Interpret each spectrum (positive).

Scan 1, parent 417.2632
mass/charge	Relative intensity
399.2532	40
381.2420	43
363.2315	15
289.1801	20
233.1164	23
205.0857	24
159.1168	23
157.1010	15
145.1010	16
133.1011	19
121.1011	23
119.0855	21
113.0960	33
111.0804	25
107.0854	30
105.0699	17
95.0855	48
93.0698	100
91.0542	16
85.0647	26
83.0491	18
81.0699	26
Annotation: Composition C25H37O5+; not identified further. Observed at 4.4 min.
Peaks:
399.2532 = C25H35O4+ (loss of H2O)
381.2420 = C25H33O3+ (loss of 2 H2O)
363.2315 = C25H31O2+ (loss of 3 H2O)
289.1801 = C18H25O3+
233.1164 = C14H17O3+
205.0857 = C12H13O3+
159.1168 = C12H15+
157.1010 = C12H13+
145.1010 = C11H13+
133.1011 = C10H13+
119.0855 = C9H11+
113.0960 = C7H13O+
111.0804 = C7H11O+
107.0854 = C8H11+
105.0699 = C8H9+
95.0855 = C7H11+
93.0698 = C7H9+
91.0542 = C7H7+
85.0647 = C5H9O+
83.0491 = C5H7O+
81.0699 = C6H9+

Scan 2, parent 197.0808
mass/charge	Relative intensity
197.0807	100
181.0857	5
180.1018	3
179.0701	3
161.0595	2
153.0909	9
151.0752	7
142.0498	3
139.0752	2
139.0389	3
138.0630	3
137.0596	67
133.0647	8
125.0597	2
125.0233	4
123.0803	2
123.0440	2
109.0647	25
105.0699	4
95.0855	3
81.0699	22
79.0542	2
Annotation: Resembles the [M+H]+ spectrum of Terrein (CCCC1CC(=O)C(=O)C1=O, m/z 155.0703); the precursor differs by +C2H2O. Formula C10H12O4, [M+H]+. The scaffold is a hypothesis. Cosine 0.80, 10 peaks. Observed at 4.5 min.
Peaks:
197.0807 = C10H13O4+ precursor
179.0701 = C10H11O3+ (loss of H2O)
161.0595 = C10H9O2+ (loss of 2 H2O)
151.0752 = C9H11O2+ (loss of CH2O2)
137.0596 = C8H9O2+ (loss of C2H4O2)
133.0647 = C9H9O+ (loss of CH2O2 + H2O)
123.0803 = C8H11O+ (loss of C2H2O3)
109.0647 = C7H9O+ (loss of C3H4O3)
81.0699 = C6H9+
79.0542 = C6H7+

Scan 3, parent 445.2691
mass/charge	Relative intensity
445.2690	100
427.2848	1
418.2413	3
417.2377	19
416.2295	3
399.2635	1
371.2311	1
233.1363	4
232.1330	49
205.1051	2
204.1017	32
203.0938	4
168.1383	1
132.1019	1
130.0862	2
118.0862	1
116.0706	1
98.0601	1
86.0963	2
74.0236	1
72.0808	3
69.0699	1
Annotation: Tentative composition C25H37N2O5+. Observed at 4.5 min.
Peaks:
445.2690 = C25H37N2O5+ precursor
417.2377 = C23H33N2O5+ (loss of C2H4)
232.1330 = C14H18NO2+
204.1017 = C12H14NO2+
86.0963 = C5H12N+
72.0808 = C4H10N+

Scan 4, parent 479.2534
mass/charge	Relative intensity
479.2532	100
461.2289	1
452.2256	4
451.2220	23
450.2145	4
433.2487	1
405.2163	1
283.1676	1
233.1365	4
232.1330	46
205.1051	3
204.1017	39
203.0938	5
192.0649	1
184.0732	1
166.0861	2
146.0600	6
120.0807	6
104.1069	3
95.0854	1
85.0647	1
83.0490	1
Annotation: Composition C28H35N2O5+; not identified further. Observed at 4.5 min.
Peaks:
479.2532 = C28H35N2O5+ precursor
451.2220 = C26H31N2O5+ (loss of C2H4)
232.1330 = C14H18NO2+
204.1017 = C12H14NO2+
203.0938 = C12H13NO2+•
166.0861 = C9H12NO2+
146.0600 = C9H8NO+
120.0807 = C8H10N+
104.1069 = C5H14NO+

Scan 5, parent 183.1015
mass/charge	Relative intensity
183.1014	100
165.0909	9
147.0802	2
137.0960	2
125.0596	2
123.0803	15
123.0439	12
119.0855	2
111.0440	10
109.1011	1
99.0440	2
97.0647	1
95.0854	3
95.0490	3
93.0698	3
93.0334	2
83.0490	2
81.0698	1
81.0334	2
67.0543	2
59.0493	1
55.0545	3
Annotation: Composition C10H15O3+; not identified further. Observed at 4.5 min.
Peaks:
183.1014 = C10H15O3+ precursor
165.0909 = C10H13O2+ (loss of H2O)
147.0802 = C10H11O+ (loss of 2 H2O)
137.0960 = C9H13O+ (loss of CH2O2)
125.0596 = C7H9O2+ (loss of C3H6O)
123.0803 = C8H11O+ (loss of C2H4O2)
123.0439 = C7H7O2+ (loss of C3H8O)
119.0855 = C9H11+ (loss of CH2O2 + H2O)
111.0440 = C6H7O2+ (loss of C4H8O)
109.1011 = C8H13+ (loss of C2H2O3)
99.0440 = C5H7O2+ (loss of C5H8O)
97.0647 = C6H9O+ (loss of C4H6O2)
95.0854 = C7H11+ (loss of C3H4O3)
95.0490 = C6H7O+ (loss of C4H8O2)
93.0698 = C7H9+ (loss of C3H6O3)
93.0334 = C6H5O+ (loss of C4H10O2)
83.0490 = C5H7O+
81.0698 = C6H9+
81.0334 = C5H5O+
67.0543 = C5H7+
59.0493 = C3H7O+
55.0545 = C4H7+

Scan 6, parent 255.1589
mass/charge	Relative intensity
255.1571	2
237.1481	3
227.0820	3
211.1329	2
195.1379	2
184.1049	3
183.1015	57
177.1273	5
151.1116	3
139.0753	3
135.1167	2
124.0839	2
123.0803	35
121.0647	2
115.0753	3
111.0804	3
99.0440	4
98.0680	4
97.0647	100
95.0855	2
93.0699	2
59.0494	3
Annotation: Tentative composition C14H23O4+. Observed at 4.5 min.
Peaks:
255.1571 = C14H23O4+ precursor
183.1015 = C10H15O3+ (loss of C4H8O)
177.1273 = C12H17O+ (loss of C2H6O3)
123.0803 = C8H11O+
99.0440 = C5H7O2+
97.0647 = C6H9O+

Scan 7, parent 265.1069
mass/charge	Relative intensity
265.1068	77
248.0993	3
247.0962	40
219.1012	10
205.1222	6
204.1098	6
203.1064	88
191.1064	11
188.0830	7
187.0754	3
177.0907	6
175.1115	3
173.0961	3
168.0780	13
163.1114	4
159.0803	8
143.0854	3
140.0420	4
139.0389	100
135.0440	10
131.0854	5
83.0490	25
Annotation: Composition C14H17O5+; not identified further. Observed at 4.5 min.
Peaks:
265.1068 = C14H17O5+ precursor
247.0962 = C14H15O4+ (loss of H2O)
219.1012 = C13H15O3+ (loss of CH2O2)
203.1064 = C13H15O2+ (loss of CH2O3)
191.1064 = C12H15O2+ (loss of C2H2O3)
177.0907 = C11H13O2+ (loss of C3H4O3)
168.0780 = C9H12O3+•
163.1114 = C11H15O+
159.0803 = C11H11O+
139.0389 = C7H7O3+
135.0440 = C8H7O2+
131.0854 = C10H11+
83.0490 = C5H7O+

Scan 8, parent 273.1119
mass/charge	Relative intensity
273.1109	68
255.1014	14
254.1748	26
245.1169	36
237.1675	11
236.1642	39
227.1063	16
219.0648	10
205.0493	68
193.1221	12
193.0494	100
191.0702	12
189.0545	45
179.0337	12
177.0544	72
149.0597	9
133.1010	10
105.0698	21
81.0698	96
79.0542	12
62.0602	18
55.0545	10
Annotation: Composition C16H17O4+; not identified further. Observed at 4.6 min.
Peaks:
273.1109 = C16H17O4+ precursor
255.1014 = C16H15O3+ (loss of H2O)
245.1169 = C15H17O3+ (loss of CO)
227.1063 = C15H15O2+ (loss of CH2O2)
219.0648 = C12H11O4+ (loss of C4H6)
205.0493 = C11H9O4+ (loss of C5H8)
193.0494 = C10H9O4+ (loss of C6H8)
191.0702 = C11H11O3+ (loss of C5H6O)
189.0545 = C11H9O3+ (loss of C5H8O)
179.0337 = C9H7O4+ (loss of C7H10)
177.0544 = C10H9O3+ (loss of C6H8O)
149.0597 = C9H9O2+
133.1010 = C10H13+
105.0698 = C8H9+
81.0698 = C6H9+
79.0542 = C6H7+
55.0545 = C4H7+

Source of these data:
Species: Alternaria
MS platform: Q Exactive
Time: 3 weeks
Material: fungal culture extract
Extract: ethyl acetate
Method: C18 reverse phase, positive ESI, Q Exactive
Project: Chemical and Genetic Fungal Diversity
Tags: LCMS, ALTERNARIA
